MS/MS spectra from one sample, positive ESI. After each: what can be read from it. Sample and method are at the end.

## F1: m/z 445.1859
strong (>30%): 399.1803 [C23H27O6+] 277.1071 [C15H17O5+] 123.1168
medium (5-30%): 195.0651 [C10H11O4+] 384.1563 [C22H24O6+•] 95.0856 [C7H11+] 262.0835 [C14H14O5+•] 233.1174 [C14H17O3+] 218.0940 [C13H14O3+•] 109.1013 [C8H13+]
Call: Composition C24H29O8+; not identified further. Elutes at 4.5 min.

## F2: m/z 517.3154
strong (>30%): 471.3114 [C29H43O5+] 107.0855 [C8H11+] 95.0856 [C7H11+] 119.0856 [C9H11+] 173.1328 [C13H17+] 185.1322 [C14H17+] 93.0701 [C7H9+] 453.3043 147.1169 121.1015
Call: C30H45O7+; most likely C30H44O7 as [M+H]+. No structure assigned. Elutes at 4.5 min.

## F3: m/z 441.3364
strong (>30%): 441.3365 [precursor] 109.1012 [C8H13+]
medium (5-30%): 81.0701 [C6H9+] 95.0856 [C7H11+] 155.1430 107.0856 [C8H11+] 423.3264 [C29H43O2+] 285.1849 173.0962 [C12H13O+] 137.1324 [C10H17+]
Call: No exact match. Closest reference: Ergosterol peroxide, CC(C)C(C)C=CC(C)C1CCC2C1(C)CCC1C23C=CC2(CC(O)CCC12C)OO3 ([M+H]+ 429.3363), shifted by +12.0000 (+C). Likely C29H44O3, observed as [M+H]+. Treat the relationship as a lead only. Elutes at 4.5 min.

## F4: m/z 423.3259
strong (>30%): 423.3264 [precursor] 285.1850 [C19H25O2+] 133.1011 95.0855 [C7H11+] 229.1952 [C17H25+] 109.1012 [C8H13+]
medium (5-30%): 123.1168 107.0855 [C8H11+] 147.1168 121.1012
Call: Composition C29H43O2+; not identified further. Co-elutes with F3, which gives this ion as a fragment: possibly formed in the source. Elutes at 4.5 min.

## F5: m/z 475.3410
strong (>30%): 109.1012 [C8H13+] 95.0855 [C7H11+] 137.1325 [C10H17+] 81.0700 [C6H9+] 383.2944 [C26H39O2+] 107.0856 [C8H11+] 133.1011 123.1168 135.1167 121.1013
Call: Composition C29H47O5+; not identified further. Elutes at 4.5 min.

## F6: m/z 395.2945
strong (>30%): 395.2940 [precursor] 109.1012 [C8H13+]
medium (5-30%): 333.2401 95.0855 [C7H11+] 81.0701 [C6H9+] 377.2841 [C27H37O+] 133.1011 107.0856 [C8H11+] 285.1852 [C19H25O2+] 145.1011 [C11H13+]
Call: Composition C27H39O2+; not identified further. Elutes at 4.5 min.

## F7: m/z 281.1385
strong (>30%): 204.1144 [C13H16O2+•] 235.1328 [C14H19O3+] 232.1094 [C14H16O3+•]
medium (5-30%): 263.1276 [C15H19O4+] 189.0908 [C12H13O2+] 181.0858 [C10H13O3+] 248.1042 [C14H16O4+•] 203.1065 [C13H15O2+] 193.0858 [C11H13O3+] 231.1014 [C14H15O3+]
Call: C15H21O5+; most likely C15H20O5 as [M+H]+. No structure assigned. Elutes at 4.5 min.
Ranked candidates: 3,4-dimethyl-5-(3,4,5-trimethoxyphenyl)oxolan-2-one, COc1cc(C2OC(=O)C(C)C2C)cc(OC)c1OC as [M+H]+, p=45% | 3,4-dimethyl-5-(2,4,6-trimethoxyphenyl)oxolan-2-one, COc1cc(OC)c(C2OC(=O)C(C)C2C)c(OC)c1 as [M+H]+, p=5% | COc1cc(C(O)C(C)C(C)C(=O)O)cc(OC)c1OC as [M+H-H2O]+, p=5% | 2-[(3,4,5-trimethoxyphenyl)methylidene]pentanoic acid, CCCC(=Cc1cc(OC)c(OC)c(OC)c1)C(=O)O as [M+H]+, p=3% | not listed, p=42%

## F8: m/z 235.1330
strong (>30%): 204.1145 [C13H16O2+•] 235.1329 [precursor]
medium (5-30%): 189.0910 [C12H13O2+] 203.1067 [C13H15O2+] 133.1012 220.1093 161.0961 [C11H13O+] 205.1221 [C13H17O2+] 205.0859 [C12H13O3+]
weak (<5%): 217.1589
Call: Composition C14H19O3+; not identified further. Elutes at 4.5 min.

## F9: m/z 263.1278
strong (>30%): 232.1095 [C14H16O3+•] 204.1145 [C13H16O2+•] 263.1277 [precursor] 235.1329 [C14H19O3+]
medium (5-30%): 248.1044 [C14H16O4+•] 189.0910 [C12H13O2+] 231.1017 [C14H15O3+] 233.0810 [C13H13O4+] 203.1066 [C13H15O2+] 217.0862 [C13H13O3+]
Call: Composition C15H19O4+; not identified further. Elutes at 4.5 min.

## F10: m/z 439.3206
strong (>30%): 109.1012 [C8H13+] 107.0855 [C8H11+] 95.0855 [C7H11+] 135.1168 81.0701 [C6H9+] 133.1012 149.1326 [C11H17+] 121.1012 123.1168 137.1325 [C10H17+]
Call: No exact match. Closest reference: a known compound, CC(=CCCC(C)C1CCC2(C)C3=CCC4C(C)(C)C(=O)CCC4(C)C3CCC12C)C(=O)O ([M+H]+ 455.3520), shifted by -16.0313 (-CH4). Likely C29H42O3, observed as [M+H]+. The link is tentative. Elutes at 4.5 min.

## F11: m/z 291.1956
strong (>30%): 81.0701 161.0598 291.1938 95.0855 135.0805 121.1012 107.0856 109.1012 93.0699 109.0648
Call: No annotation. Elutes at 4.5 min.

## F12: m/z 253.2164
strong (>30%): 95.0855 [C7H11+] 81.0701 [C6H9+] 69.0702 [C5H9+] 83.0857 [C6H11+] 121.1012 135.1167 97.1012 [C7H13+] 109.1012 [C8H13+] 253.2166 [precursor] 67.0546 [C5H7+]
Call: Composition C16H29O2+; not identified further. Class: Fatty Acyls. Elutes at 4.5 min.

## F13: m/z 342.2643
strong (>30%): 130.1227 [C7H16NO+] 184.1333 [C10H18NO2+] 216.1596 [C11H22NO3+]
medium (5-30%): 166.1227 [C10H16NO+] 95.0855 [C7H11+] 324.2537 [C19H34NO3+] 81.0701 [C6H9+] 128.1070 [C7H14NO+]
weak (<5%): 71.0495 [C4H7O+] 342.2630 [precursor]
Call: Composition C19H36NO4+; not identified further. Elutes at 4.6 min.

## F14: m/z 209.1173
strong (>30%): 194.0937 [C11H14O3+•] 209.1170 [precursor] 178.0988 [C11H14O2+•] 181.0859 [C10H13O3+]
medium (5-30%): 121.0648 [C8H9O+] 177.0910 [C11H13O2+] 162.0676 [C10H10O2+•] 179.0703 [C10H11O3+] 151.0754 [C9H11O2+] 163.0754 [C10H11O2+]
Call: Composition C12H17O3+; not identified further. Elutes at 4.6 min.

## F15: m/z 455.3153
strong (>30%): 137.1325 455.3165 [precursor] 95.0856 [C7H11+] 135.1168 81.0701 [C6H9+] 437.3062 [C29H41O3+] 109.1012 [C8H13+] 133.1012 107.0855 [C8H11+] 119.0856 [C9H11+]
Call: Level 3: related to the [M+H-H2O]+ ion of enoxolone, CC1(C(=O)O)CCC2(C)CCC3(C)C(=CC(=O)C4C5(C)CCC(O)C(C)(C)C5CCC43C)C2C1, with +O -CH2 (+1.9793 Da). That gives C29H43O4+. Treat the relationship as a lead only. Elutes at 4.6 min.

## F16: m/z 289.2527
strong (>30%): 289.2524 [precursor] 271.2420 [C20H31+] 109.1012 [C8H13+] 123.1168 95.0856 [C7H11+] 81.0701 [C6H9+]
medium (5-30%): 121.1012 107.0855 [C8H11+] 149.1325 [C11H17+] 161.1326 [C12H17+]
Call: Composition C20H33O+; not identified further. Elutes at 4.6 min.

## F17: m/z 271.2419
strong (>30%): 271.2418 [precursor]
medium (5-30%): 95.0856 [C7H11+] 109.1013 [C8H13+] 121.1012 215.1797 [C16H23+] 161.1326 [C12H17+] 159.1169 [C12H15+] 107.0856 [C8H11+] 147.1169 81.0701 [C6H9+]
Call: Composition C20H31+; not identified further. Elutes at 4.6 min.

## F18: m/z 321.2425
strong (>30%): 95.0856 [C7H11+] 81.0701 [C6H9+] 109.1013 [C8H13+] 137.1325 [C10H17+] 321.2427 [precursor] 137.0962 [C9H13O+] 123.1168 121.1012 107.0856 [C8H11+] 303.2317 [C20H31O2+]
Call: Composition C20H33O3+; not identified further. Class: Prenol lipids. Elutes at 4.6 min.

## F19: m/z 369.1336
strong (>30%): 151.0754 [C9H11O2+] 135.0440 [C8H7O2+]
medium (5-30%): 137.0597 [C8H9O2+] 369.1336 [precursor] 339.1228 [C20H19O5+] 277.1800 149.0234 [C8H5O3+] 165.0546 [C9H9O3+] 201.0546 [C12H9O3+] 351.2542
Call: Composition C21H21O6+; not identified further. Elutes at 4.6 min.

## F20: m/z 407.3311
strong (>30%): 407.3322 [precursor] 95.0856 [C7H11+] 109.1013 [C8H13+] 81.0701 [C6H9+] 107.0856 [C8H11+] 147.1168 119.0856 [C9H11+] 133.1012 123.1167 69.0702 [C5H9+]
Call: Ion formula probably C29H43O+. Elutes at 4.6 min.

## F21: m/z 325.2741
strong (>30%): 95.0856 [C7H11+] 81.0701 [C6H9+] 109.1012 [C8H13+] 69.0702 [C5H9+] 123.1168 83.0857 [C6H11+] 121.1012 107.0856 [C8H11+] 97.1012 [C7H13+]
medium (5-30%): 225.1119
Call: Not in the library, but it fragments like FA 18:1 offset by +42.0106 = +C2H2O. Formula C20H36O3, [M+H]+. Treat the relationship as a lead only. Elutes at 4.7 min.

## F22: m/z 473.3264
strong (>30%): 473.3271 [precursor] 455.3170 [C29H43O4+] 413.3051 [C27H41O3+]
medium (5-30%): 95.0856 [C7H11+] 109.1012 [C8H13+] 81.0701 [C6H9+] 153.0910 [C9H13O2+] 107.0856 [C8H11+] 121.1012 133.1012
Call: Composition C29H45O5+; not identified further. Elutes at 4.7 min.

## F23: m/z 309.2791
strong (>30%): 81.0701 [C6H9+] 95.0856 [C7H11+] 109.1012 [C8H13+] 69.0702 [C5H9+] 309.2786 [precursor] 123.1168 83.0857 [C6H11+]
medium (5-30%): 97.1012 [C7H13+] 107.0856 [C8H11+] 67.0546 [C5H7+]
Call: Composition C20H37O2+; not identified further. Class: Fatty Acyls. Elutes at 4.7 min.

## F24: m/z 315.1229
strong (>30%): 211.0602 [C10H11O5+] 315.1230 [precursor]
medium (5-30%): 196.0366 [C9H8O5+•] 131.0492 [C9H7O+] 214.0472
Call: C18H19O5+; most likely C18H18O5 as [M+H]+. No structure assigned. Elutes at 4.7 min.

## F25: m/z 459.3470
strong (>30%): 137.1325 [C10H17+] 339.2320 109.1013 [C8H13+] 95.0856 [C7H11+]
medium (5-30%): 285.1851 [C19H25O2+] 155.1431 [C10H19O+] 81.0701 [C6H9+] 107.0856 [C8H11+] 133.1012 287.2006 [C19H27O2+]
Call: Composition C29H47O4+; not identified further. Elutes at 4.7 min.

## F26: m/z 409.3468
strong (>30%): 409.3473 [precursor] 95.0857 [C7H11+] 391.3393 81.0701 [C6H9+]
medium (5-30%): 339.2322 109.1013 [C8H13+] 107.0856 [C8H11+] 159.1169 [C12H15+] 83.0858 [C6H11+] 69.0703 [C5H9+]
Call: Composition C29H45O+; not identified further. Class: Steroids and steroid derivatives. Elutes at 4.7 min.

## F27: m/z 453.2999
strong (>30%): 453.2943 107.0856 [C8H11+] 173.1326 [C13H17+] 119.0856 [C9H11+] 133.1012 109.1013 [C8H13+] 95.0856 [C7H11+] 159.1169 [C12H15+] 121.1012 145.1012 [C11H13+]
Call: Level 3: related to the [M+H]+ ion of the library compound, CC1(C(=O)O)CCC2(C)CCC3(C)C(=C2C1)CC(=O)C1C2(C)CCC(=O)C(C)(C)C2CCC13C, with -CH4 (-16.0313 Da). That gives C29H40O4 ([M+H]+). The link is tentative. Elutes at 4.7 min.

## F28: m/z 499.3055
strong (>30%): 499.3031 [precursor] 107.0856 [C8H11+] 185.1325 [C14H17+] 183.1165 [C14H15+] 95.0856 [C7H11+] 119.0855 [C9H11+] 453.3011 [C29H41O4+] 121.1012 173.1325 [C13H17+] 145.1013 [C11H13+]
Call: Composition C30H43O6+; not identified further. Elutes at 4.7 min.

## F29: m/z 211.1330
strong (>30%): 81.0337 [C5H5O+] 193.1223 [C12H17O2+] 83.0857 [C6H11+] 95.0492 [C6H7O+] 83.0493 [C5H7O+] 81.0701 [C6H9+]
medium (5-30%): 175.1118 [C12H15O+] 119.0856 [C9H11+] 157.1013 [C12H13+] 105.0700 [C8H9+]
Call: Composition C12H19O3+; not identified further. Elutes at 4.8 min.

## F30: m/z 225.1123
strong (>30%): 151.0754 [C9H11O2+] 165.0911 [C10H13O2+] 225.1119 [precursor] 193.0859 [C11H13O3+] 167.0704 [C9H11O3+]
medium (5-30%): 168.0781 [C9H12O3+•] 162.0676 [C10H10O2+•] 210.0886 [C11H14O4+•] 192.0781 150.0676
Call: Composition C12H17O4+; not identified further. Elutes at 4.8 min.
Ranked candidates: Acoramone, COc1cc(OC)c(OC)cc1CC(C)=O as [M+H]+, p=18% | 1-(2,4,5-trimethoxyphenyl)propane-1,2-diol, COc1cc(OC)c(C(O)C(C)O)cc1OC as [M+H-H2O]+, p=4% | 2-methyl-3-(2,4,5-trimethoxyphenyl)oxirane, COc1cc(OC)c(C2OC2C)cc1OC as [M+H]+, p=4% | not listed, p=74%

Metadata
Source given for the study: environmental samples
MS platform: Q Exactive
Preparation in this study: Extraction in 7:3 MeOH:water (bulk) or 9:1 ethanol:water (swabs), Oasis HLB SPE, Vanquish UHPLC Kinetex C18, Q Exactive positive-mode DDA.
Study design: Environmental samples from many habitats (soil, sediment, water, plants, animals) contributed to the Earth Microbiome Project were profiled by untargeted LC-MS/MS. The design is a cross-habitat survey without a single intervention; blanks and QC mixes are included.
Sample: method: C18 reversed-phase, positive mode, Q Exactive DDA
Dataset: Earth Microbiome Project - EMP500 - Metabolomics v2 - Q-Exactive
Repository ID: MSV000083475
